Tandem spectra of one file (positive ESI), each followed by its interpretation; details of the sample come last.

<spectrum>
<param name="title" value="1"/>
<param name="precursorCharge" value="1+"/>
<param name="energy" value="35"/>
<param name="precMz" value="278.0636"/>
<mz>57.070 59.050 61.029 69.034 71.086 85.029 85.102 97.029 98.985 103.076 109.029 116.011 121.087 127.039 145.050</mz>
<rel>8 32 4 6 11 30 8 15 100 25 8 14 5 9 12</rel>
<label>"C4H9+" "C3H7O+" "" "C4H5O+" "C5H11+" "C4H5O2+" "C6H13+" "C5H5O2+" "H4O4P+" "C5H11O2+" "C6H5O2+" "" "C5H13O3+" "C6H7O3+" "C6H9O4+"</label>
</spectrum>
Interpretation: C6H17NO9P+; most likely C6H13O9P as [M+NH4]+. No structure assigned. tR 6.3 min.
Chance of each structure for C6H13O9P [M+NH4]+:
- Glucose 6-phosphate, O=P(O)(O)OCC1OC(O)C(O)C(O)C1O, p=45%
- something else, p=55%

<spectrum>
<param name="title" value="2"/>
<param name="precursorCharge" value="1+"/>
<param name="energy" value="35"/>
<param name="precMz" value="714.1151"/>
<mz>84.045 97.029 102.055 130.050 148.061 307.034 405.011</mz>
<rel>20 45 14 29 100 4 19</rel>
<label>"C4H6NO+" "C5H5O2+" "C4H8NO2+" "C5H8NO3+" "C5H10NO4+" "" "C17H9O12+"</label>
</spectrum>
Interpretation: Precursor ion composition C28H28NO21+; no structure assigned. tR 6.1 min.

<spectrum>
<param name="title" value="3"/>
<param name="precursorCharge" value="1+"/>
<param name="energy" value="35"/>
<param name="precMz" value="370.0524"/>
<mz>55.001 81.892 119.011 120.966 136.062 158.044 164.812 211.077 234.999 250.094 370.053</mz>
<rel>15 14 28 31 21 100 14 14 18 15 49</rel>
<label>"" "" "C5H4NaO2+" "" "C5H6N5+ protonated adenine" "C5H5N5Na+" "" "" "" "" "precursor"</label>
</spectrum>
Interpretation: [M+Na]+ of adenosine 5'-monophosphate (C10H14N5O7P); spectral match. Nc1ncnc2c1ncn2C1OC(COP(=O)(O)O)C(O)C1O. Belongs to Nucleosides, nucleotides, and analogues / Purine nucleotides. tR 6.2 min.

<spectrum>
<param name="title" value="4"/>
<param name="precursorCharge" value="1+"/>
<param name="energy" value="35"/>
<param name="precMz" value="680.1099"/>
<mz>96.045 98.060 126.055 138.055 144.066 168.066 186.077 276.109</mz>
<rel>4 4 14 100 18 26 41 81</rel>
<label>"C5H6NO+" "" "C6H8NO2+" "C7H8NO2+" "C6H10NO3+" "C8H10NO3+" "C8H12NO4+" ""</label>
</spectrum>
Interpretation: Ion formula C20H32N3O19P2+; adduct and structure open. Likely class: Pyrimidine nucleotides. tR 6.0 min.

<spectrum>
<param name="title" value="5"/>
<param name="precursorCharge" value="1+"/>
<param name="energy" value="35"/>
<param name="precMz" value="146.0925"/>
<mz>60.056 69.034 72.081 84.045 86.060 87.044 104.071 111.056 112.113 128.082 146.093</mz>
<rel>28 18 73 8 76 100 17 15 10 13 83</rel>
<label>"" "C4H5O+ (CH7N3O lost)" "C4H10N+ (CH2N2O2 lost)" "C4H6NO+ (CH6N2O lost)" "C4H8NO+ (CH4N2O lost)" "C4H7O2+ (CH5N3 lost)" "C4H10NO2+ (CH2N2 lost)" "C5H7N2O+ (H2O + NH3 lost)" "" "C5H10N3O+ (H2O lost)" "precursor"</label>
</spectrum>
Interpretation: C5H12N3O2+; most likely C5H11N3O2 as [M+H]+. No structure assigned. tR 6.2 min.
Chance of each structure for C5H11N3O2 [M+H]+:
- 4-guanidinobutanoic acid, NC(N)=NCCCC(=O)O, p=44%
- 4-(hydrazinylmethylideneamino)butanoic acid, NN=CNCCCC(=O)O, p=9%
- something else, p=47%

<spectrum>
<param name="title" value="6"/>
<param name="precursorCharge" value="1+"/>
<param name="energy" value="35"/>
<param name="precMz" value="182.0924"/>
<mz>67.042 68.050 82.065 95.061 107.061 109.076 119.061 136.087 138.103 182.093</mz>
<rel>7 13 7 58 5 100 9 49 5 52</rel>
<label>"" "C4H6N+" "C5H8N+" "C5H7N2+ (C3H5NO2 lost)" "C6H7N2+ (C2H5NO2 lost)" "C6H9N2+ (C2H3NO2 lost)" "C7H7N2+ (CH5NO2 lost)" "C7H10N3+ (CH2O2 lost)" "" "precursor"</label>
</spectrum>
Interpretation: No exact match. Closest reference: histidine, NC(Cc1cnc[nH]1)C(=O)O ([M+H]+ 156.0768), shifted by +26.0157 (+C2H2). 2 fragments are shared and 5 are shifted. Ion C8H12N3O2+, neutral C8H11N3O2. The link is tentative. tR 6.2 min.

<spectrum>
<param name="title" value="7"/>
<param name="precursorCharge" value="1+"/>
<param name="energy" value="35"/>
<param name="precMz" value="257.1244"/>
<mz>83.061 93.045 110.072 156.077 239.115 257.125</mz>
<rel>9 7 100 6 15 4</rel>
<label>"C4H7N2+" "C5H5N2+" "C5H8N3+" "C6H10N3O2+" "C10H15N4O3+ (H2O lost)" "precursor"</label>
</spectrum>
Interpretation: C10H17N4O4+; most likely C10H16N4O4 as [M+H]+. No structure assigned. Likely class: Carboxylic acids and derivatives. tR 6.1 min.
Chance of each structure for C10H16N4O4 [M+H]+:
- Histidylthreonine, CC(O)C(NC(=O)C(N)Cc1c[nH]cn1)C(=O)O, p=42%
- Thr-His, CC(O)C(N)C(=O)NC(Cc1cnc[nH]1)C(=O)O, p=7%
- something else, p=51%

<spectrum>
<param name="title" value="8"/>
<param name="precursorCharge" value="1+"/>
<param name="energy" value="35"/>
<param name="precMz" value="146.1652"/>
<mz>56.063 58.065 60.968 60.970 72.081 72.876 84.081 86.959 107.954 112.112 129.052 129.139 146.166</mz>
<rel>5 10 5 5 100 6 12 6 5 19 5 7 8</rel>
<label>"" "C3H8N+ (C4H12N2 lost)" "" "" "C4H10N+ (piece *CCCCN)" "" "" "" "" "" "" "C7H17N2+ (NH3 lost)" "precursor"</label>
</spectrum>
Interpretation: Putatively spermidine (C7H19N3, [M+H]+): NCCCCNCCCN. (Organic nitrogen compounds > Organonitrogen compounds). tR 5.9 min.

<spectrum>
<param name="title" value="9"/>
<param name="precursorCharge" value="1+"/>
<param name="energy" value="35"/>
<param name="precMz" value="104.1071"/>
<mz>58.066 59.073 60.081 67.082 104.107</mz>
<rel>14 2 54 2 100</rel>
<label>"C3H8N+ dimethyliminium" "" "C3H10N+ protonated trimethylamine" "" "precursor"</label>
</spectrum>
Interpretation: [M]+ of C5H14NO: Choline, C[N+](C)(C)CCO. Likely class: Organonitrogen compounds. tR 6.0 min.
Chance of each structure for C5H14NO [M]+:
- Choline, C[N+](C)(C)CCO, p=93%
- something else, p=7%

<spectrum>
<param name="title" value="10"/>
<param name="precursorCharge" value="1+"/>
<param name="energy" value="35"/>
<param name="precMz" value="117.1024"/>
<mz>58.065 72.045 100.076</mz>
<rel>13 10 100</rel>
<label>"C3H8N+ (C2H5NO lost)" "C3H6NO+ (C2H7N lost)" "C5H10NO+ (NH3 lost)"</label>
</spectrum>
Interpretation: C5H13N2O+; most likely C5H12N2O as [M+H]+. No structure assigned. Likely class: Carboxylic acids and derivatives. tR 6.7 min.
Chance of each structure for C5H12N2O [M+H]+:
- N-monoacetylalkane-alpha,omega-diamine, CC(=O)NCCCN, p=36%
- N-(3-aminopropyl)-N-methylformamide, CN(C=O)CCCN, p=7%
- something else, p=57%

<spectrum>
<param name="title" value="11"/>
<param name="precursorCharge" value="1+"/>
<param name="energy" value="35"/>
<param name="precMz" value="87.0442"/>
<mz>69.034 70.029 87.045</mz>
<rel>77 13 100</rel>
<label>"C4H5O+ (H2O lost)" "" "precursor"</label>
</spectrum>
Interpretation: Ion formula C4H7O2+; adduct and structure open. tR 6.3 min.

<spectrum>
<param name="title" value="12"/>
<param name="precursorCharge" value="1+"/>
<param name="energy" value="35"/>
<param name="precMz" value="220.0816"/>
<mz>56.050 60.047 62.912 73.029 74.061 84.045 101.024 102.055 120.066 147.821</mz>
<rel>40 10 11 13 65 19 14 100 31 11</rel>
<label>"C3H6N+" "" "" "C3H5O2+" "C3H8NO+" "C4H6NO+" "C4H5O3+ (piece *C(=O)CCC(=O)O)" "C4H8NO2+ (piece *CCC(N)C(=O)O)" "C4H10NO3+ (piece *OCCC(N)C(=O)O)" ""</label>
</spectrum>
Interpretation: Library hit: O-succinyl-homoserine; C8H13NO6; [M+H]+; NC(CCOC(=O)CCC(=O)O)C(=O)O. Compound class: Carboxylic acids and derivatives. tR 6.1 min.

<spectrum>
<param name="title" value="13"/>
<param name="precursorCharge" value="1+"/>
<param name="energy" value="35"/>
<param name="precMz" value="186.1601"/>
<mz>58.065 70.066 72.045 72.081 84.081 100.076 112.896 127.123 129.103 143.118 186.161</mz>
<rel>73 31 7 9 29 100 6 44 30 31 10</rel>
<label>"C3H8N+" "C4H8N+" "C3H6NO+" "C4H10N+" "C5H10N+" "C5H10NO+ (C4H10N2 lost)" "" "C7H15N2+ (C2H5NO lost)" "C6H13N2O+ (C3H7N lost)" "C7H15N2O+ (C2H5N lost)" "precursor"</label>
</spectrum>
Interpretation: C9H20N3O+; most likely C9H19N3O as [M+H]+. No structure assigned. tR 6.6 min.

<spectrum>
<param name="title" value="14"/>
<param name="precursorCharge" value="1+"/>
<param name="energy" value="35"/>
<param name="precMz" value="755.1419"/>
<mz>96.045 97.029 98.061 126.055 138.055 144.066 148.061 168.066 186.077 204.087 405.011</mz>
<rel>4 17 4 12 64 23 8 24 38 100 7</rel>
<label>"C5H6NO+" "C5H5O2+" "C5H8NO+" "C6H8NO2+" "C7H8NO2+" "C6H10NO3+" "C5H10NO4+" "C8H10NO3+" "C8H12NO4+" "C8H14NO5+" ""</label>
</spectrum>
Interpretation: Ion C22H35N4O23S+; neutral C22H34N4O23S, RDBE 8; structure open. tR 6.1 min.

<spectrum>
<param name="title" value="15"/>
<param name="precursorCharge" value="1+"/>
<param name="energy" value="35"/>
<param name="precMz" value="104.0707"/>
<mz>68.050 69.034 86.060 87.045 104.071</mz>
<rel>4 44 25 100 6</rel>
<label>"C4H6N+ (2 H2O lost)" "C4H5O+ (H2O + NH3 lost)" "C4H8NO+ (H2O lost)" "C4H7O2+ (NH3 lost)" "precursor"</label>
</spectrum>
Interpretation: C4H10NO2+; most likely C4H9NO2 as [M+H]+. No structure assigned. tR 6.3 min.
Chance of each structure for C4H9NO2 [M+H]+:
- gamma-Aminobutyric acid, NCCCC(=O)O, p=37%
- something else, p=63%

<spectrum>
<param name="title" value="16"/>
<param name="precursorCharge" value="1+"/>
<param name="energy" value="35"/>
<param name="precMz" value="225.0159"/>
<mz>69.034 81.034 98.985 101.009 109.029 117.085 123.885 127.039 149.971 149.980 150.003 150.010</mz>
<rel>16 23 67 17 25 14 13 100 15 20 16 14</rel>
<label>"C4H5O+" "C5H5O+" "H4O4P+" "" "C6H5O2+" "" "" "C6H7O3+ (H3PO4 lost)" "" "" "" ""</label>
</spectrum>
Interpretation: Ion formula C6H10O7P+; adduct and structure open. tR 6.4 min.

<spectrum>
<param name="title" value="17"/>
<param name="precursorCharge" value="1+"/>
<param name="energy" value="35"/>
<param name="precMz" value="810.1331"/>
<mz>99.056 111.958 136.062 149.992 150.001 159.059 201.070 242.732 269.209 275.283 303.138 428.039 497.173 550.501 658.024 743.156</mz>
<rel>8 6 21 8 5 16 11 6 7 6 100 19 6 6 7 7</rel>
<label>"" "" "C5H6N5+" "" "" "C6H11N2OS+" "" "" "" "" "" "" "" "" "" ""</label>
</spectrum>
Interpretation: C23H38N7O17P3S, [M+H]+: Acetyl-CoA or an isomer (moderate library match). CC(=O)SCCNC(=O)CCNC(=O)C(O)C(C)(C)COP(=O)(O)OP(=O)(O)OCC1OC(n2cnc3c(N)ncnc32)C(O)C1OP(=O)(O)O. tR 6.0 min.

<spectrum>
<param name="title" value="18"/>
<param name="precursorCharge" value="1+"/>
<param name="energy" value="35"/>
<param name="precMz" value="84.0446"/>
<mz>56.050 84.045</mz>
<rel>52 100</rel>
<label>"C3H6N+ (CO lost)" "precursor"</label>
</spectrum>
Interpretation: Ion formula C4H6NO+; adduct and structure open. Possibly formed in the source. tR 6.1 min.

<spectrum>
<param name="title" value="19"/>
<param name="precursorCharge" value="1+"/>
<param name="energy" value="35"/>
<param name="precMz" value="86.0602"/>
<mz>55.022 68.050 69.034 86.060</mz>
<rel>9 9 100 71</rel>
<label>"" "C4H6N+ (H2O lost)" "C4H5O+ (NH3 lost)" "precursor"</label>
</spectrum>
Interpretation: Ion formula C4H8NO+; adduct and structure open. tR 6.3 min.

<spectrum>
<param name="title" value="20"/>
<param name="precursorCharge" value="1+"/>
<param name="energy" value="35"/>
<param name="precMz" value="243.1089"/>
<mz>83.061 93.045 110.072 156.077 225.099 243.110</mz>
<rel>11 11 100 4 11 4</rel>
<label>"C4H7N2+" "C5H5N2+" "C5H8N3+" "C6H10N3O2+ (C3H5NO2 lost)" "C9H13N4O3+ (H2O lost)" "precursor"</label>
</spectrum>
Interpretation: Ion formula C9H15N4O4+; adduct and structure open. Likely class: Carboxylic acids and derivatives. tR 6.1 min.

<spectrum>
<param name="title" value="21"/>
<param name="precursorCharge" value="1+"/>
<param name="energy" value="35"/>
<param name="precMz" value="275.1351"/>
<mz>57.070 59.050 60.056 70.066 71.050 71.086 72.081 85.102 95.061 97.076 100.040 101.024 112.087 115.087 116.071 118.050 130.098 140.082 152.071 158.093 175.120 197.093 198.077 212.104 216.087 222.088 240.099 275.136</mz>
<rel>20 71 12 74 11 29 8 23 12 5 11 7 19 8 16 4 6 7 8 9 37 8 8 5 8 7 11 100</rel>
<label>"C4H9+" "C3H7O+" "" "C4H8N+" "C4H7O+" "C5H11+" "C4H10N+" "C6H13+" "C5H7N2+" "C5H9N2+" "C4H6NO2+" "C4H5O3+" "C5H10N3+" "C5H11N2O+" "C5H10NO2+" "C4H8NO3+" "C5H12N3O+" "C6H10N3O+" "C8H10NO2+" "C6H12N3O2+" "C6H15N4O2+" "C9H13N2O3+ (CH6N2O2 lost)" "C9H12NO4+ (CH7N3O lost)" "C9H14N3O3+ (CH5NO2 lost)" "C9H14NO5+ (CH5N3 lost)" "C10H12N3O3+ (2 H2O + NH3 lost)" "C10H14N3O4+ (H2O + NH3 lost)" "precursor"</label>
</spectrum>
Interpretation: C10H19N4O5+; most likely C10H18N4O5 as [M+H]+. No structure assigned. tR 6.2 min.

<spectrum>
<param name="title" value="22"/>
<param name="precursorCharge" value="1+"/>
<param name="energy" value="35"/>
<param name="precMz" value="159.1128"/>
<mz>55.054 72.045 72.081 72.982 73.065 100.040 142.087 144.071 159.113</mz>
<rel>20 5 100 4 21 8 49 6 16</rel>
<label>"C4H7+" "C3H6NO+ (C4H9NO lost)" "C4H10N+ (C3H5NO2 lost)" "" "C4H9O+ (C3H6N2O lost)" "C4H6NO2+ (C3H9N lost)" "C7H12NO2+ (NH3 lost)" "" "precursor"</label>
</spectrum>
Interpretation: C7H15N2O2+; most likely C7H14N2O2 as [M+H]+. No structure assigned. tR 5.6 min.

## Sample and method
Organism: Vibrio cholerae
MS platform: Thermo Fusion Orbitrap
Strain: N16961 background
Material: bacterial cells
Method: hilic pos
Genotype: wild type
Sample metadata: sample source: Bacterial origin
Dataset: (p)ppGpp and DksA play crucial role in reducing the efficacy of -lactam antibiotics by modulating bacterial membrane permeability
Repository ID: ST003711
